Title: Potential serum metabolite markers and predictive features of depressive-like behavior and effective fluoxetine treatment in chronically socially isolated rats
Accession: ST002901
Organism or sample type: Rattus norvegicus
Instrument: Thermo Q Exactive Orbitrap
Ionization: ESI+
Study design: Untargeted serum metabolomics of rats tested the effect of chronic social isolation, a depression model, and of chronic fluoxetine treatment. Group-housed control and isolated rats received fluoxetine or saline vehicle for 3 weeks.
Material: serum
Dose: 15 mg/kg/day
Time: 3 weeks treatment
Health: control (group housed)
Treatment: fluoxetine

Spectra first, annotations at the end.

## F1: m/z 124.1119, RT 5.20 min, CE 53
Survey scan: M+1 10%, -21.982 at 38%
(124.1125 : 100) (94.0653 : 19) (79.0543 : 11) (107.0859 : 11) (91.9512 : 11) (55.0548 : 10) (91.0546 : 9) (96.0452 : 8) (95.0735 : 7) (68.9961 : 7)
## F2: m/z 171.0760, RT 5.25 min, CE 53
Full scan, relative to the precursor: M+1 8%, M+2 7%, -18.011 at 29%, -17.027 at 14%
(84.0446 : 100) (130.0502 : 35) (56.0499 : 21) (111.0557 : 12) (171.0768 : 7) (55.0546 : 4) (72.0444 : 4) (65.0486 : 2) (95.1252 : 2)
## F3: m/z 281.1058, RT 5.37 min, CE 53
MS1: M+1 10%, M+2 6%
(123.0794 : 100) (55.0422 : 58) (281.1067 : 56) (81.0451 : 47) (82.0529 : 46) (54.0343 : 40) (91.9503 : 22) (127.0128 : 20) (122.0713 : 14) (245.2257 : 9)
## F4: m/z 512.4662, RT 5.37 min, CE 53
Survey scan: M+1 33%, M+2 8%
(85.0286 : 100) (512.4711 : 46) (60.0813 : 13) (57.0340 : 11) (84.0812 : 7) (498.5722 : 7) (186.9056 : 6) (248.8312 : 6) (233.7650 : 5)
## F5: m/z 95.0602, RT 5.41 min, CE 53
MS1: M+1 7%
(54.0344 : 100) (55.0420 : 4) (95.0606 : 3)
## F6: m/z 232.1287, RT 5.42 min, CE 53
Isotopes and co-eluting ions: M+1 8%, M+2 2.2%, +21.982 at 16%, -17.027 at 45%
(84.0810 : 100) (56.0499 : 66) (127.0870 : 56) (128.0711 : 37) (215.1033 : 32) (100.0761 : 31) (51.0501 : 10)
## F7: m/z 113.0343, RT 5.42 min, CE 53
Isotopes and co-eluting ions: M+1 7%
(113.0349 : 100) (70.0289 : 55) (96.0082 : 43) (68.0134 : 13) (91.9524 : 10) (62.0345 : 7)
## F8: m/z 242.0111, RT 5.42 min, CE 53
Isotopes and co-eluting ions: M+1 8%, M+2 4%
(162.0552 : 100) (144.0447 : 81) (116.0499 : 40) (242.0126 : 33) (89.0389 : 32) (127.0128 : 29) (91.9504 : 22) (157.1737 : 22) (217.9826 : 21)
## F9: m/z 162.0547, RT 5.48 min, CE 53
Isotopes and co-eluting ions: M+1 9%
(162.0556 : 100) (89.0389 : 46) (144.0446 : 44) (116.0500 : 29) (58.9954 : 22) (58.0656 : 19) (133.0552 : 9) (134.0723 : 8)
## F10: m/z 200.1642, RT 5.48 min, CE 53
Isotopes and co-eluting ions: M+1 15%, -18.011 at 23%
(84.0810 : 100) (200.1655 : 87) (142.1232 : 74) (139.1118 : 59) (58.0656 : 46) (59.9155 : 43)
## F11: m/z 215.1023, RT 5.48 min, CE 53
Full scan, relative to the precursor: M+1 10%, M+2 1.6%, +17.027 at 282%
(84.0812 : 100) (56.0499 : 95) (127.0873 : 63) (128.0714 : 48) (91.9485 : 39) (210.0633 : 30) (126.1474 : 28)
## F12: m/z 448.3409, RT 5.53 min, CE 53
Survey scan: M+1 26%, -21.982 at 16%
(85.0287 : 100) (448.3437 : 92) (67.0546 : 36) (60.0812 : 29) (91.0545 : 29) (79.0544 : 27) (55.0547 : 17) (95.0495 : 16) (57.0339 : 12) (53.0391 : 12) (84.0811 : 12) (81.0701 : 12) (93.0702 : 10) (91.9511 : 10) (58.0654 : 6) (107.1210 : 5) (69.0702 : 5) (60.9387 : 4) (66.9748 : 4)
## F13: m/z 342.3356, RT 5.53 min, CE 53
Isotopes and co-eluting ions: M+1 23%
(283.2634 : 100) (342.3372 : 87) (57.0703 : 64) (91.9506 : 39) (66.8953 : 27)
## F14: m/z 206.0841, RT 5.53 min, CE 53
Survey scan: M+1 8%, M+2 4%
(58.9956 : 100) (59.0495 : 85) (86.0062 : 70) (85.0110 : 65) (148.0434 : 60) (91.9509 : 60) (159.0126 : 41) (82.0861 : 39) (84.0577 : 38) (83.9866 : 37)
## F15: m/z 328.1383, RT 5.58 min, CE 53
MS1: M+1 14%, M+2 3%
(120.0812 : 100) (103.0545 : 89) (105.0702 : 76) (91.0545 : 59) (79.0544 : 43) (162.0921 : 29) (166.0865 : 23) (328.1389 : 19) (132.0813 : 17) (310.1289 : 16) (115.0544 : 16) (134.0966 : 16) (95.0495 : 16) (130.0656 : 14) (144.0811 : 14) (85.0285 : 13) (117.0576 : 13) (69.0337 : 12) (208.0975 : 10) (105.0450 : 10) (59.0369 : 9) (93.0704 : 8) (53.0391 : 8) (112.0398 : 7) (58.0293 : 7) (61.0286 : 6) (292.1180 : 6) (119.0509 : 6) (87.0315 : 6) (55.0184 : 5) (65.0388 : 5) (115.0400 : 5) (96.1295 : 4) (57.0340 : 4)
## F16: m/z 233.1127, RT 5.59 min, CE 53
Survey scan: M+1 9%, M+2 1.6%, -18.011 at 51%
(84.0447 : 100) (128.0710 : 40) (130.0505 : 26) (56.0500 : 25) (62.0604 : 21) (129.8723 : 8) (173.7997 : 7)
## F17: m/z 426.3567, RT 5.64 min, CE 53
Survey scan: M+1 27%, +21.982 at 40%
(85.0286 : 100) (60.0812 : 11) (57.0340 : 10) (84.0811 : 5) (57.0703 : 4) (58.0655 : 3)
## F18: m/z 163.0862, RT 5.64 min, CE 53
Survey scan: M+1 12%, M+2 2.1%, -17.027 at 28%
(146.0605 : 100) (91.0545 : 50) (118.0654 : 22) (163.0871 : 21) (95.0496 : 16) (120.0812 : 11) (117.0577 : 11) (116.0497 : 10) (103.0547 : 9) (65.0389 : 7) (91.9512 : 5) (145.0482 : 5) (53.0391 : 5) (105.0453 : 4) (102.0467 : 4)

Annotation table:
F1 (124.1119): Ion formula C8H14N+; adduct and structure open. Confidence 0.92.
Candidates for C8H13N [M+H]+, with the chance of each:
  6-methyltricyclo[3.2.0.02,7]heptan-6-amine, CC1(N)C2CCC3C2C31 (0.07)
  8-azatricyclo[4.3.0.02,5]nonane, C1CC2C1C1CNCC21 (0.06)
  C=C1CCC=C(C)C1N (in silico) (0.03)
  something else (0.84)
Peaks:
  124.1125 precursor
  107.0859 C8H11+
  94.0653 C6H8N+
  79.0543 C6H7+
  55.0548 C4H7+
F2 (171.0760): Ion formula C7H11N2O3+; adduct and structure open. Confidence 1.00.
Peaks:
  171.0768 precursor
  130.0502 C5H8NO3+
  111.0557 C5H7N2O+
  84.0446 C4H6NO+
  56.0499 C3H6N+
  55.0546 C4H7+
F3 (281.1058): Best ion formula, uncertain: C12H17N4O2S+. Confidence 0.73.
Peaks:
  281.1067 precursor
  123.0794 C6H9N3+•
  122.0713 C6H8N3+
  81.0451 C4H5N2+
  54.0343 C3H4N+
F4 (512.4662): Ion formula C31H62NO4+; adduct and structure open.
Peaks:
  512.4711 precursor
  85.0286 C4H5O2+
  84.0812 C5H10N+
  60.0813 C3H10N+
  57.0340 C3H5O+
F5 (95.0602): Ion formula C5H7N2+; adduct and structure open.
Peaks:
  95.0606 precursor
  54.0344 C3H4N+
F6 (232.1287): C9H18N3O4+; most likely C9H17N3O4 as [M+H]+. No structure assigned.
Candidates, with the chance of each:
  N-acetylhomocitrulline, CC(=O)NC(CCCCNC(N)=O)C(=O)O as [M+H]+ (0.35)
  N6-[(2-Propynyloxy)carbonyl]-lysine, C#COC(=O)NCCCCC(N)C(=O)O as [M+NH4]+ (0.03)
  something else (0.62)
Peaks:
  215.1033 C9H15N2O4+
  128.0711 C6H10NO2+
  127.0870 C6H11N2O+
  100.0761 C5H10NO+
  84.0810 C5H10N+
  56.0499 C3H6N+
F7 (113.0343): Ion formula C4H5N2O2+; adduct and structure open.
Peaks:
  113.0349 precursor
  96.0082 C4H2NO2+
  70.0289 C3H4NO+
  68.0134 C3H2NO+
F8 (242.0111): C9H8NO5S+; most likely C9H7NO5S as [M+H]+. No structure assigned.
Candidates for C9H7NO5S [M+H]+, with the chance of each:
  2,8-Quinolinediol 2-sulfate, O=S(=O)(O)Oc1ccc2cccc(O)c2n1 (0.07)
  O=S(=O)(O)Oc1cc(O)c2ccccc2n1 (in silico) (0.04)
  something else (0.89)
Peaks:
  242.0126 precursor
  162.0552 C9H8NO2+
  144.0447 C9H6NO+
  116.0499 C8H6N+
  89.0389 C7H5+
F9 (162.0547): Ion formula C9H8NO2+; adduct and structure open.
Peaks:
  162.0556 precursor
  144.0446 C9H6NO+
  116.0500 C8H6N+
  89.0389 C7H5+
F10 (200.1642): Ion formula C11H22NO2+; adduct and structure open.
Candidates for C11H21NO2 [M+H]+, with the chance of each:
  CC1CCC2(O)C(CO)CN(C)CC12 (in silico) (0.06)
  4-[methyl(oxan-4-yl)amino]pentan-2-one, CC(=O)CC(C)N(C)C1CCOCC1 (0.05)
  something else (0.89)
Peaks:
  200.1655 precursor
  142.1232 C8H16NO+
  139.1118 C9H15O+
  84.0810 C5H10N+
  58.0656 C3H8N+
F11 (215.1023): Ion formula C9H15N2O4+; adduct and structure open. Confidence 1.00.
Peaks:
  128.0714 C6H10NO2+
  127.0873 C6H11N2O+
  84.0812 C5H10N+
  56.0499 C3H6N+
F12 (448.3409): Tentative: CAR 20:4 (C27H45NO4, [M+H]+). Double-bond position and branching are not determined.
Peaks:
  448.3437 precursor
  93.0702 C7H9+
  91.0545 C7H7+
  85.0287 C4H5O2+
  84.0811 C5H10N+
  81.0701 C6H9+
  79.0544 C6H7+
  69.0702 C5H9+
  67.0546 C5H7+
  60.0812 C3H10N+
  58.0654 C3H8N+
  57.0339 C3H5O+
  55.0547 C4H7+
F13 (342.3356): Ion formula C21H44NO2+; adduct and structure open. Confidence 0.97.
Candidates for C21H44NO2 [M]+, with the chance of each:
  hexadecanoylcholine, CCCCCCCCCCCCCCCC(=O)OCC[N+](C)(C)C (0.18)
  something else (0.82)
Peaks:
  342.3372 precursor
  283.2634 C18H35O2+
  57.0703 C4H9+
F14 (206.0841): Best ion formula, uncertain: C8H16NO3S+. Confidence 0.87.
Peaks:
  148.0434 C5H10NO2S+
  86.0062 C3H4NS+
  85.0110 C4H5S+
  59.0495 C3H7O+
  58.9956 C2H3S+
F15 (328.1383): C15H22NO7+; most likely C15H21NO7 as [M+H]+. No structure assigned. Confidence 0.99.
Candidates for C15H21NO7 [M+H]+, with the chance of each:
  O=CC(NC(Cc1ccccc1)C(=O)O)C(O)C(O)C(O)CO (0.13)
  O=C(O)C(Cc1ccccc1)NC1OC(CO)C(O)C(O)C1O (in silico) (0.05)
  something else (0.82)
Peaks:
  328.1389 precursor
  310.1289 C15H20NO6+
  292.1180 C15H18NO5+
  208.0975 C11H14NO3+
  166.0865 C9H12NO2+
  162.0921 C10H12NO+
  144.0811 C10H10N+
  134.0966 C9H12N+
  132.0813 C9H10N+
  130.0656 C9H8N+
  120.0812 C8H10N+
  117.0576 C8H7N+•
  115.0544 C9H7+
  115.0400 C5H7O3+
  112.0398 C5H6NO2+
  105.0702 C8H9+
  103.0545 C8H7+
  95.0495 C6H7O+
  93.0704 C7H9+
  91.0545 C7H7+
  85.0285 C4H5O2+
  79.0544 C6H7+
  69.0337 C4H5O+
  65.0388 C5H5+
  61.0286 C2H5O2+
  58.0293 C2H4NO+
  55.0184 C3H3O+
  53.0391 C4H5+
F16 (233.1127): C9H17N2O5+; most likely C9H16N2O5 as [M+H]+. No structure assigned.
Candidates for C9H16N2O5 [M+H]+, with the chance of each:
  2-acetamido-5-(2-hydroxyethylamino)-5-oxopentanoic acid, CC(=O)NC(CCC(=O)NCCO)C(=O)O (in silico) (0.16)
  something else (0.84)
Peaks:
  130.0505 C5H8NO3+
  128.0710 C6H10NO2+
  84.0447 C4H6NO+
  62.0604 C2H8NO+
  56.0500 C3H6N+
F17 (426.3567): Ion formula C25H48NO4+; adduct and structure open.
Peaks:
  85.0286 C4H5O2+
  84.0811 C5H10N+
  60.0812 C3H10N+
  57.0340 C3H5O+
F18 (163.0862): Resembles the [M+H]+ spectrum of 4-Aminobenzamide (NC(=O)c1ccc(N)cc1, m/z 137.0709); the precursor differs by +C2H2. 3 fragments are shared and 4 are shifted. Ion C9H11N2O+, neutral C9H10N2O. Suggests C2H2 more (two carbons and a double bond). The link is tentative.
Peaks:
  163.0871 precursor
  146.0605 C9H8NO+
  120.0812 C8H10N+
  118.0654 C8H8N+
  105.0453 C6H5N2+
  103.0547 C8H7+
  95.0496 C6H7O+
  91.0545 C7H7+
  65.0389 C5H5+
  53.0391 C4H5+
